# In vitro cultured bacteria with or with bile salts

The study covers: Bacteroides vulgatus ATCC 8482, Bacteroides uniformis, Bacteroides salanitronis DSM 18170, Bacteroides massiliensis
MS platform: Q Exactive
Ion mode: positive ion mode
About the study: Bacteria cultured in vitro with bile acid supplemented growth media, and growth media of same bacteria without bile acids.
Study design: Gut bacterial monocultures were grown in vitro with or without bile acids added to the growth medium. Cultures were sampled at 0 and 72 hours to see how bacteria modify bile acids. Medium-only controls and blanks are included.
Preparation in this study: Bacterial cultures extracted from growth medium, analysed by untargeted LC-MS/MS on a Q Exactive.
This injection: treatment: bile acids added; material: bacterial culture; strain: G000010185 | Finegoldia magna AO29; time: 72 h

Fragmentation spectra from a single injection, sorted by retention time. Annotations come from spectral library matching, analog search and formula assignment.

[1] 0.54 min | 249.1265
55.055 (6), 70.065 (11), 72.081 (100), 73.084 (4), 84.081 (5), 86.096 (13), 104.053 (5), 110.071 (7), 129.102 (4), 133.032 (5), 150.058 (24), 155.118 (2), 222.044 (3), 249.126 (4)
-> [M+H]+ of C10H20N2O3S; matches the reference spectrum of CSCCC(NC(=O)C(N)C(C)C)C(=O)O. No standard was run, so an isomer is possible.
Peak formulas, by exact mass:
m/z 249.126 C10H21N2O3S+ precursor
m/z 155.118 C8H15N2O+ (loss of C2H6O2S)
m/z 150.058 C5H12NO2S+ (*NC(CCSC)C(=O)O)
m/z 133.032 C5H9O2S+ (*C(CCSC)C(=O)O)
m/z 104.053 C4H10NS+
m/z 86.096 C5H12N+
m/z 84.081 C5H10N+
m/z 72.081 C4H10N+ valine immonium
m/z 70.065 C4H8N+
m/z 55.055 C4H7+

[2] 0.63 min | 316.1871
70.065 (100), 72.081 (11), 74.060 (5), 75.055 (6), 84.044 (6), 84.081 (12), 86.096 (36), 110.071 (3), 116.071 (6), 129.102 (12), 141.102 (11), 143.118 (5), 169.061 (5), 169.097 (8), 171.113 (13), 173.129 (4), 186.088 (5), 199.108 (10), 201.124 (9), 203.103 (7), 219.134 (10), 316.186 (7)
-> C14H26N3O5+; most likely C14H25N3O5 as [M+H]+. No structure assigned. Likely class: Polypeptides. (p = 0.94).
Peak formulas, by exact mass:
m/z 316.186 C14H26N3O5+ precursor
m/z 219.134 C9H19N2O4+ (loss of C5H7NO)
m/z 203.103 C8H15N2O4+
m/z 201.124 C9H17N2O3+
m/z 199.108 C9H15N2O3+
m/z 186.088 C7H12N3O3+
m/z 173.129 C8H17N2O2+
m/z 171.113 C8H15N2O2+
m/z 169.097 C8H13N2O2+
m/z 169.061 C7H9N2O3+
m/z 143.118 C7H15N2O+
m/z 141.102 C7H13N2O+
m/z 129.102 C6H13N2O+
m/z 116.071 C5H10NO2+
m/z 86.096 C5H12N+
m/z 84.081 C5H10N+
m/z 84.044 C4H6NO+
m/z 75.055 C2H7N2O+
m/z 74.060 C3H8NO+
m/z 72.081 C4H10N+
m/z 70.065 C4H8N+

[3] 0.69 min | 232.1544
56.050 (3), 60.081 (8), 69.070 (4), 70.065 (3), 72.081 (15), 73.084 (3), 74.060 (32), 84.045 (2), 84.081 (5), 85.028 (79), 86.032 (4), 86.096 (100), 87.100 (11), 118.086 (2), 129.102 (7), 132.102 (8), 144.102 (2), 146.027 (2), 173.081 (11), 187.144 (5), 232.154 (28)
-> [M+H]+ of CAR 4:0, C11H21NO4 (rule-based lipid annotation).
Peak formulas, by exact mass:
m/z 173.081 C8H13O4+ (loss of C3H9N)
m/z 132.102 C6H14NO2+
m/z 86.096 C5H12N+
m/z 85.028 C4H5O2+
m/z 84.081 C5H10N+
m/z 74.060 C3H8NO+
m/z 72.081 C4H10N+
m/z 69.070 C5H9+
m/z 60.081 C3H10N+

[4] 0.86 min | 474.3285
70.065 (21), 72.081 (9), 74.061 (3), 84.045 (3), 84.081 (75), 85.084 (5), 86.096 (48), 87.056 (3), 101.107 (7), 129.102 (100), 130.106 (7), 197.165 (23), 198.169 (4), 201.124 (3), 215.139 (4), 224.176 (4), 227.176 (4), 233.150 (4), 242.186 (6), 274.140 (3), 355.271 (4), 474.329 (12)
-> C22H44N5O6+; most likely C22H43N5O6 as [M+H]+. No structure assigned. (p = 0.98).
Peak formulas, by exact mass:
m/z 474.329 C22H44N5O6+ precursor
m/z 242.186 C12H24N3O2+
m/z 233.150 C10H21N2O4+
m/z 224.176 C12H22N3O+
m/z 215.139 C10H19N2O3+
m/z 197.165 C11H21N2O+
m/z 129.102 C6H13N2O+
m/z 101.107 C5H13N2+
m/z 86.096 C5H12N+
m/z 84.081 C5H10N+
m/z 72.081 C4H10N+
m/z 70.065 C4H8N+

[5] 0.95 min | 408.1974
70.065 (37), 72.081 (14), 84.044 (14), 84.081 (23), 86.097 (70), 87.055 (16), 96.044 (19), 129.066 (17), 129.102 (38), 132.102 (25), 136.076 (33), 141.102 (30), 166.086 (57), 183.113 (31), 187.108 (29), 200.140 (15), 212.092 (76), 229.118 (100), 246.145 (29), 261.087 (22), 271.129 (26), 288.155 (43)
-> C16H30N3O9+; most likely C16H29N3O9 as [M+H]+. No structure assigned. (p = 0.96).
Peak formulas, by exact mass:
m/z 288.155 C12H22N3O5+
m/z 271.129 C12H19N2O5+
m/z 261.087 C13H13N2O4+
m/z 246.145 C10H20N3O4+
m/z 229.118 C10H17N2O4+
m/z 212.092 C10H14NO4+
m/z 200.140 C9H18N3O2+
m/z 187.108 C8H15N2O3+
m/z 183.113 C9H15N2O2+
m/z 166.086 C9H12NO2+
m/z 141.102 C7H13N2O+
m/z 136.076 C8H10NO+
m/z 132.102 C6H14NO2+
m/z 129.102 C6H13N2O+
m/z 129.066 C5H9N2O2+
m/z 96.044 C5H6NO+
m/z 87.055 C3H7N2O+
m/z 86.097 C5H12N+
m/z 84.081 C5H10N+
m/z 84.044 C4H6NO+
m/z 72.081 C4H10N+
m/z 70.065 C4H8N+
Possible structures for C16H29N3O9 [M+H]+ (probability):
CC(C)CC(NC(=O)C(N)CC(=O)NC1OC(CO)C(O)C(O)C1O)C(=O)O (in silico) 0.11
CCC(C)C(NC(=O)C(N)CC(=O)NC1OC(CO)C(O)C(O)C1O)C(=O)O (in silico) 0.04
not listed 0.85

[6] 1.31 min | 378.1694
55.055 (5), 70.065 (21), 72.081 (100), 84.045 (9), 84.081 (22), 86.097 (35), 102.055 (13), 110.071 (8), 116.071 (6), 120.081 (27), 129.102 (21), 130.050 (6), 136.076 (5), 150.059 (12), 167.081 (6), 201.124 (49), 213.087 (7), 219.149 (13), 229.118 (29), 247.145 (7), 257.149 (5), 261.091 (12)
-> C15H28N3O6S+; most likely C15H27N3O6S as [M+H]+. No structure assigned. (p = 0.99).
Peak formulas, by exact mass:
m/z 261.091 C10H17N2O4S+
m/z 257.149 C12H21N2O4+
m/z 247.145 C14H19N2O2+
m/z 229.118 C10H17N2O4+
m/z 219.149 C13H19N2O+
m/z 213.087 C9H13N2O4+
m/z 201.124 C9H17N2O3+
m/z 167.081 C8H11N2O2+
m/z 150.059 C5H12NO2S+
m/z 136.076 C8H10NO+
m/z 130.050 C5H8NO3+
m/z 129.102 C6H13N2O+
m/z 120.081 C8H10N+
m/z 116.071 C5H10NO2+
m/z 110.071 C5H8N3+
m/z 102.055 C4H8NO2+
m/z 86.097 C5H12N+
m/z 84.081 C5H10N+
m/z 84.045 C4H6NO+
m/z 72.081 C4H10N+
m/z 70.065 C4H8N+
m/z 55.055 C4H7+
Possible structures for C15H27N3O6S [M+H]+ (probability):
Val-Glu-Met, CSCCC(NC(=O)C(CCC(=O)O)NC(=O)C(N)C(C)C)C(=O)O 0.50
not listed 0.50

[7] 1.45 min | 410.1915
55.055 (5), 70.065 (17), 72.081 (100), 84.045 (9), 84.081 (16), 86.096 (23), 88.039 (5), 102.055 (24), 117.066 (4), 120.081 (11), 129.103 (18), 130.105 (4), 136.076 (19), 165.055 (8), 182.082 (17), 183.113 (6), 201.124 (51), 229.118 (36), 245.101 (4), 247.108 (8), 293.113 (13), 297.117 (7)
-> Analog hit: Glu-Val-Phe | CC(C)C(NC(=O)C(N)CCC(=O)O)C(=O)NC(Cc1ccccc1)C(=O)O | [M+H]+ | delta +15.9949 | +O. That gives C19H27N3O7 ([M+H]+). Treat the relationship as a lead only.
Peak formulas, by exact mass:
m/z 229.118 C10H17N2O4+
m/z 201.124 C9H17N2O3+
m/z 183.113 C9H15N2O2+
m/z 182.082 C9H12NO3+
m/z 165.055 C9H9O3+
m/z 136.076 C8H10NO+
m/z 129.103 C6H13N2O+
m/z 120.081 C8H10N+
m/z 102.055 C4H8NO2+
m/z 86.096 C5H12N+
m/z 84.081 C5H10N+
m/z 84.045 C4H6NO+
m/z 72.081 C4H10N+
m/z 70.065 C4H8N+
m/z 55.055 C4H7+

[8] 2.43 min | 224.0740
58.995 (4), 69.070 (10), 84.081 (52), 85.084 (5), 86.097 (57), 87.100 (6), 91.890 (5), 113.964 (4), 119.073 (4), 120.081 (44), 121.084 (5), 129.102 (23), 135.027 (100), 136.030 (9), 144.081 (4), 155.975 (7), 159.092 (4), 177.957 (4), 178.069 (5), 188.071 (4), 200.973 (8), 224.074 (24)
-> C11H14NO2S+; most likely C11H13NO2S as [M+H]+. No structure assigned. Likely class: Carboxylic acids and derivatives. (p = 0.96).
Peak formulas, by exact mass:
m/z 224.074 C11H14NO2S+ precursor
m/z 188.071 C11H10NO2+ (loss of H4S)
m/z 178.069 C10H12NS+ (loss of CH2O2)
m/z 144.081 C10H10N+ (loss of CH4O2S)
m/z 135.027 C8H7S+ (loss of C3H7NO2)
m/z 120.081 C8H10N+
m/z 113.964 C3NO2S+
m/z 84.081 C5H10N+
m/z 69.070 C5H9+
m/z 58.995 C2H3S+
Possible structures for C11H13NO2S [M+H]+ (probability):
2-(4-methylphenyl)-1,3-thiazolidine-4-carboxylic acid, Cc1ccc(C2NC(C(=O)O)CS2)cc1 0.21
2-benzyl-1,3-thiazolidine-4-carboxylic acid, O=C(O)C1CSC(Cc2ccccc2)N1 0.14
not listed 0.65

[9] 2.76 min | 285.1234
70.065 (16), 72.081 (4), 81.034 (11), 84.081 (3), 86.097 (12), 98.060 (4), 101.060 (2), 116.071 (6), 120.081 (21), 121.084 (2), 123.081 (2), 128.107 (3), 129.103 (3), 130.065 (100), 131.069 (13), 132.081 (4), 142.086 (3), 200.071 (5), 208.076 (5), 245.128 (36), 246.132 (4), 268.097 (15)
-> C16H17N2O3+; most likely C16H16N2O3 as [M+H]+. No structure assigned. (p = 0.90).
Peak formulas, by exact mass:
m/z 268.097 C16H14NO3+ (loss of NH3)
m/z 208.076 C14H10NO+ (loss of C2H7NO2)
m/z 200.071 C12H10NO2+ (loss of C4H7NO)
m/z 130.065 C9H8N+
m/z 120.081 C8H10N+
m/z 116.071 C5H10NO2+
m/z 98.060 C5H8NO+
m/z 81.034 C5H5O+
m/z 72.081 C4H10N+
m/z 70.065 C4H8N+

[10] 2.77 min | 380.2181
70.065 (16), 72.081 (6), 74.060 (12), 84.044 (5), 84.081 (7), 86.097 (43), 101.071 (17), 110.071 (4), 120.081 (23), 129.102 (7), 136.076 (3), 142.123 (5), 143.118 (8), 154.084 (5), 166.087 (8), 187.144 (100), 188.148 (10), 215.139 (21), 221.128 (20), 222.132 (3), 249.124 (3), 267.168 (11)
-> C19H30N3O5+; most likely C19H29N3O5 as [M+H]+. No structure assigned. Likely class: Polypeptides. (p = 0.96).
Peak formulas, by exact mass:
m/z 221.128 C12H17N2O2+
m/z 215.139 C10H19N2O3+
m/z 187.144 C9H19N2O2+
m/z 166.087 C9H12NO2+
m/z 143.118 C7H15N2O+
m/z 142.123 C8H16NO+
m/z 129.102 C6H13N2O+
m/z 120.081 C8H10N+
m/z 110.071 C5H8N3+
m/z 101.071 C4H9N2O+
m/z 86.097 C5H12N+
m/z 84.081 C5H10N+
m/z 84.044 C4H6NO+
m/z 74.060 C3H8NO+
m/z 72.081 C4H10N+
m/z 70.065 C4H8N+
Possible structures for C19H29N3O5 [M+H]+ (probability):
Thr-Ile-Phe, CCC(C)C(NC(=O)C(N)C(C)O)C(=O)NC(Cc1ccccc1)C(=O)O 0.44
Thr-Leu-Phe, CC(C)CC(NC(=O)C(N)C(C)O)C(=O)NC(Cc1ccccc1)C(=O)O 0.07
not listed 0.49

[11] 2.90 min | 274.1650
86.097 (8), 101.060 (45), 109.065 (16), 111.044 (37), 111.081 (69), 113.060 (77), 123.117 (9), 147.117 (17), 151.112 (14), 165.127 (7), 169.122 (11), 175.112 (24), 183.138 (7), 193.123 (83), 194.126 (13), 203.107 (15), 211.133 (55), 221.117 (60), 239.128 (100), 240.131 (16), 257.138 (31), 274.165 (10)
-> Ion formula C13H24NO5+; adduct and structure open. (p = 1.00).
Peak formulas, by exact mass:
m/z 274.165 C13H24NO5+ precursor
m/z 257.138 C13H21O5+ (loss of NH3)
m/z 239.128 C13H19O4+ (loss of H2O + NH3)
m/z 221.117 C13H17O3+ (loss of 2 H2O + NH3)
m/z 211.133 C12H19O3+ (loss of CH5NO2)
m/z 203.107 C13H15O2+ (loss of H9NO3)
m/z 193.123 C12H17O2+ (loss of CH7NO3)
m/z 183.138 C11H19O2+ (loss of C2H5NO3)
m/z 175.112 C12H15O+ (loss of CH9NO4)
m/z 169.122 C10H17O2+
m/z 165.127 C11H17O+
m/z 151.112 C10H15O+
m/z 147.117 C11H15+
m/z 123.117 C9H15+
m/z 113.060 C6H9O2+
m/z 111.081 C7H11O+
m/z 111.044 C6H7O2+
m/z 109.065 C7H9O+
m/z 101.060 C5H9O2+

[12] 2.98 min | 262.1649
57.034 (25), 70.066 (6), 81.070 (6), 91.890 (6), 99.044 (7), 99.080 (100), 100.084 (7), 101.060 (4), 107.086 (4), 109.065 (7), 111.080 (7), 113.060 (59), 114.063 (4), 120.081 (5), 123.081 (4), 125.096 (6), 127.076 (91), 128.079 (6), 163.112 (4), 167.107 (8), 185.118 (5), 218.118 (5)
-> C12H24NO5+; most likely C12H20O5 as [M+NH4]+. No structure assigned. (p = 0.94).
Peak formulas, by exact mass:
m/z 185.118 C10H17O3+ (loss of C2H7NO2)
m/z 167.107 C10H15O2+ (loss of C2H9NO3)
m/z 127.076 C7H11O2+
m/z 125.096 C8H13O+
m/z 113.060 C6H9O2+
m/z 111.080 C7H11O+
m/z 109.065 C7H9O+
m/z 99.080 C6H11O+
m/z 99.044 C5H7O2+
m/z 81.070 C6H9+
m/z 57.034 C3H5O+

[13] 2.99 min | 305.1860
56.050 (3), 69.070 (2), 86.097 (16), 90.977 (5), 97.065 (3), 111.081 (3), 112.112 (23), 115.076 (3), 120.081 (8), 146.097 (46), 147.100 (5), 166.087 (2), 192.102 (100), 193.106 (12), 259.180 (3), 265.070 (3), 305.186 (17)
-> C17H25N2O3+; most likely C17H24N2O3 as [M+H]+. No structure assigned. Likely class: Carboxylic acids and derivatives. (p = 0.75).
Peak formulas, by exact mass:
m/z 305.186 C17H25N2O3+ precursor
m/z 192.102 C11H14NO2+
m/z 146.097 C10H12N+
m/z 120.081 C8H10N+
m/z 112.112 C7H14N+
m/z 86.097 C5H12N+

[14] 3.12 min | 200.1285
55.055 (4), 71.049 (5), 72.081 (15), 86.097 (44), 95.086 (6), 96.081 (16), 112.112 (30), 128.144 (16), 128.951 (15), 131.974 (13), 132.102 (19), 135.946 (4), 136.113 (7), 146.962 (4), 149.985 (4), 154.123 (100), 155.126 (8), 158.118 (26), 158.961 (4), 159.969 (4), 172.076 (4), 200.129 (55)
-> C10H18NO3+; most likely C10H17NO3 as [M+H]+. No structure assigned. (p = 0.75).
Peak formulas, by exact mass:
m/z 200.129 C10H18NO3+ precursor
m/z 158.118 C8H16NO2+ (loss of C2H2O)
m/z 154.123 C9H16NO+ (loss of CH2O2)
m/z 136.113 C9H14N+ (loss of CH2O2 + H2O)
m/z 132.102 C6H14NO2+ (loss of C4H4O)
m/z 128.144 C8H18N+ (loss of C2O3)
m/z 112.112 C7H14N+ (loss of C3H4O3)
m/z 96.081 C6H10N+
m/z 95.086 C7H11+
m/z 86.097 C5H12N+
m/z 72.081 C4H10N+
m/z 71.049 C4H7O+

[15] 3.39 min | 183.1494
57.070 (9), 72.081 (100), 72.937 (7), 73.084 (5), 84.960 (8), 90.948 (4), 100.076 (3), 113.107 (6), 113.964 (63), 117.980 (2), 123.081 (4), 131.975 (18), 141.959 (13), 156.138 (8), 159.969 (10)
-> C10H19N2O+; most likely C10H18N2O as [M+H]+. No structure assigned. (p = 0.95).
Peak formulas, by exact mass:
m/z 156.138 C9H18NO+ (loss of HCN)
m/z 123.081 C8H11O+ (loss of C2H8N2)
m/z 113.107 C6H13N2+ (loss of C4H6O)
m/z 72.081 C4H10N+
m/z 57.070 C4H9+

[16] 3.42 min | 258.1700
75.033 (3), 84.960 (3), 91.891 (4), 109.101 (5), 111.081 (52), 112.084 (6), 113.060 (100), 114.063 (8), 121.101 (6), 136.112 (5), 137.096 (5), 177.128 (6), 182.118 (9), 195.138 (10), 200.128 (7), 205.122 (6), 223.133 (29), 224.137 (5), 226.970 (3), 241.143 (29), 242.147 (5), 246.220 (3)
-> Ion formula C13H24NO4+; adduct and structure open. Likely class: Lactones. (p = 1.00).
Peak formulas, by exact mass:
m/z 241.143 C13H21O4+ (loss of NH3)
m/z 223.133 C13H19O3+ (loss of H2O + NH3)
m/z 205.122 C13H17O2+ (loss of 2 H2O + NH3)
m/z 200.128 C10H18NO3+ (loss of C3H6O)
m/z 195.138 C12H19O2+ (loss of CH5NO2)
m/z 182.118 C10H16NO2+ (loss of C3H8O2)
m/z 177.128 C12H17O+ (loss of CH7NO3)
m/z 137.096 C9H13O+
m/z 121.101 C9H13+
m/z 113.060 C6H9O2+
m/z 111.081 C7H11O+
m/z 109.101 C8H13+

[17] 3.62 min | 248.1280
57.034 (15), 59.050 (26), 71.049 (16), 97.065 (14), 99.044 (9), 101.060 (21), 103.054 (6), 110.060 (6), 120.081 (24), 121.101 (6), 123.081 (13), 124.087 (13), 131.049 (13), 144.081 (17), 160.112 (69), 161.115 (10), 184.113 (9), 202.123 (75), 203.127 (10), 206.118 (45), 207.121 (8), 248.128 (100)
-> C14H18NO3+; most likely C14H17NO3 as [M+H]+. No structure assigned. Likely class: Carboxylic acids and derivatives. (p = 0.92).
Peak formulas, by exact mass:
m/z 248.128 C14H18NO3+ precursor
m/z 206.118 C12H16NO2+ (loss of C2H2O)
m/z 202.123 C13H16NO+ (loss of CH2O2)
m/z 184.113 C13H14N+ (loss of CH2O2 + H2O)
m/z 160.112 C11H14N+ (loss of C3H4O3)
m/z 144.081 C10H10N+
m/z 131.049 C9H7O+
m/z 123.081 C8H11O+
m/z 121.101 C9H13+
m/z 120.081 C8H10N+
m/z 110.060 C6H8NO+
m/z 103.054 C8H7+
m/z 101.060 C5H9O2+
m/z 99.044 C5H7O2+
m/z 97.065 C6H9O+
m/z 71.049 C4H7O+
m/z 59.050 C3H7O+
m/z 57.034 C3H5O+
Possible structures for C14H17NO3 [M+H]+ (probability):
2-(4-oxopent-2-en-2-ylamino)-3-phenylpropanoic acid, CC(=O)C=C(C)NC(Cc1ccccc1)C(=O)O 0.16
not listed 0.84

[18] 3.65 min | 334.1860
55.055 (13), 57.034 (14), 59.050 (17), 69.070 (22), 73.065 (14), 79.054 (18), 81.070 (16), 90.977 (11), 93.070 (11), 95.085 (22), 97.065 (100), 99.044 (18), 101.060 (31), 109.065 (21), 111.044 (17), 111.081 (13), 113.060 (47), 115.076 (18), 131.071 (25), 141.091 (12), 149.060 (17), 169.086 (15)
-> Ion formula C15H28NO7+; adduct and structure open. (p = 0.98).
Peak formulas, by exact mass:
m/z 169.086 C9H13O3+
m/z 149.060 C9H9O2+
m/z 141.091 C8H13O2+
m/z 131.071 C6H11O3+
m/z 115.076 C6H11O2+
m/z 113.060 C6H9O2+
m/z 111.081 C7H11O+
m/z 111.044 C6H7O2+
m/z 109.065 C7H9O+
m/z 101.060 C5H9O2+
m/z 99.044 C5H7O2+
m/z 97.065 C6H9O+
m/z 95.085 C7H11+
m/z 93.070 C7H9+
m/z 81.070 C6H9+
m/z 79.054 C6H7+
m/z 73.065 C4H9O+
m/z 69.070 C5H9+
m/z 59.050 C3H7O+
m/z 57.034 C3H5O+
m/z 55.055 C4H7+

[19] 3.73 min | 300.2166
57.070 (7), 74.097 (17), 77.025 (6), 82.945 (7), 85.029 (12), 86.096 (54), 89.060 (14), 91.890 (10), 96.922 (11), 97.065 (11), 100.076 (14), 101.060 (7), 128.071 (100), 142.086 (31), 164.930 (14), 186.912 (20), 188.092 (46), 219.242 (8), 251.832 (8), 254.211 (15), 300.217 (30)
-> Ion formula C16H30NO4+; adduct and structure open. (p = 0.99).
Peak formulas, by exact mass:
m/z 300.217 C16H30NO4+ precursor
m/z 254.211 C15H28NO2+ (loss of CH2O2)
m/z 188.092 C8H14NO4+
m/z 142.086 C7H12NO2+
m/z 128.071 C6H10NO2+
m/z 101.060 C5H9O2+
m/z 100.076 C5H10NO+
m/z 97.065 C6H9O+
m/z 86.096 C5H12N+
m/z 85.029 C4H5O2+
m/z 74.097 C4H12N+
m/z 57.070 C4H9+

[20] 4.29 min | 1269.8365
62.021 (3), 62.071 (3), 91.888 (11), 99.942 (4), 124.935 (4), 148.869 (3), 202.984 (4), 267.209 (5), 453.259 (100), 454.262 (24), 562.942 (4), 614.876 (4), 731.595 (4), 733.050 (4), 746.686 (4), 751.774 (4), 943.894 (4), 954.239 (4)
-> Not annotated.
